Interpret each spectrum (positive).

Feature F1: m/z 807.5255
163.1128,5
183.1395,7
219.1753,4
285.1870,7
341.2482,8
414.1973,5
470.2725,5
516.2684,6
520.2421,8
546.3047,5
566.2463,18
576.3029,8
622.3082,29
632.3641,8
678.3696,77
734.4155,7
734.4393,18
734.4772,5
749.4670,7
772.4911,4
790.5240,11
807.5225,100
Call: Unknown. It comes off at 5.1 min.

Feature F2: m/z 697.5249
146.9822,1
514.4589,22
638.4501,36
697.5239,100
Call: [M+Na]+ of SM 32:1;O2, C37H75N2O6P. Estimated probability 0.97. It comes off at 5.1 min.
Annotated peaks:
  514.4589: C32H61NNaO2+
  638.4501: C34H66NNaO6P+ loss of C3H9N
  697.5239: C37H75N2NaO6P+ precursor

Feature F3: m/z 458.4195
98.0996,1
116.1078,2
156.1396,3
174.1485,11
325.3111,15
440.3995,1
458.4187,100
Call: C27H56NO4+; most likely C27H55NO4 as [M+H]+. No structure assigned. Class: Fatty Acyls. Estimated probability 0.94. It comes off at 5.2 min.
Ranked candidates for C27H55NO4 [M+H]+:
  CCCCCCCCCCCCCCCCCC(=O)OC(C)CN(CC(C)O)CC(C)O (in silico) (0.10)
  not listed (0.90)
Annotated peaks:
  116.1078: C6H14NO+
  156.1396: C9H18NO+
  174.1485: C9H20NO2+
  325.3111: C21H41O2+
  458.4187: C27H56NO4+ precursor

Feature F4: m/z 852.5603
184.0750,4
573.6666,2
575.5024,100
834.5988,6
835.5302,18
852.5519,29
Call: [M+NH4]+ of PI 34:2, C43H79O13P (rule-based lipid annotation). Only the total of carbons and double bonds is known. It comes off at 5.3 min.
Annotated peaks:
  575.5024: C37H67O4+
  835.5302: C43H80O13P+ loss of NH3
  852.5519: C43H83NO13P+ precursor

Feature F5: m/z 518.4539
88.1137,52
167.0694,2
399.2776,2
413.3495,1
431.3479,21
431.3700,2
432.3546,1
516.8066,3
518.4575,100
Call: No annotation. It comes off at 5.5 min.

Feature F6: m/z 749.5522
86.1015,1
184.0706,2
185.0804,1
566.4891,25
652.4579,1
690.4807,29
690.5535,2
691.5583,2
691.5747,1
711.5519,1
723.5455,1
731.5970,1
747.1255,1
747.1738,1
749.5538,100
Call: C41H79N2NaO6P+; most likely C41H79N2O6P as [M+Na]+. No structure assigned. Estimated probability 0.98. It comes off at 5.5 min.
Annotated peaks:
  690.4807: C38H70NNaO6P+ loss of C3H9N
  749.5538: C41H79N2NaO6P+ precursor

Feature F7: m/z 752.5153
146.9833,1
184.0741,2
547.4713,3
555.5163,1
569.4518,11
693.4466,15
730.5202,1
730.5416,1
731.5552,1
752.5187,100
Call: C40H76NNaO8P+; most likely C40H76NO8P as [M+Na]+. No structure assigned. Estimated probability 0.98. It comes off at 5.7 min.
Annotated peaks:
  693.4466: C37H67NaO8P+ loss of C3H9N
  752.5187: C40H76NNaO8P+ precursor

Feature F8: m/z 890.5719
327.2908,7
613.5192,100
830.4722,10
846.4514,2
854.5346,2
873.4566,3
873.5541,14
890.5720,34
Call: Fragments are those of a phosphatidylinositol. Mass fits PI 37:4, C46H81O13P, as [M+NH4]+. Only the total of carbons and double bonds is known. It comes off at 5.7 min.
Annotated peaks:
  327.2908: C20H39O3+
  613.5192: C40H69O4+
  873.5541: C46H82O13P+ loss of NH3
  890.5720: C46H85NO13P+ precursor

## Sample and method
Sample origin: Homo sapiens
Clinical group: metabolic syndrome
Material: plasma
Time: visit 1
Data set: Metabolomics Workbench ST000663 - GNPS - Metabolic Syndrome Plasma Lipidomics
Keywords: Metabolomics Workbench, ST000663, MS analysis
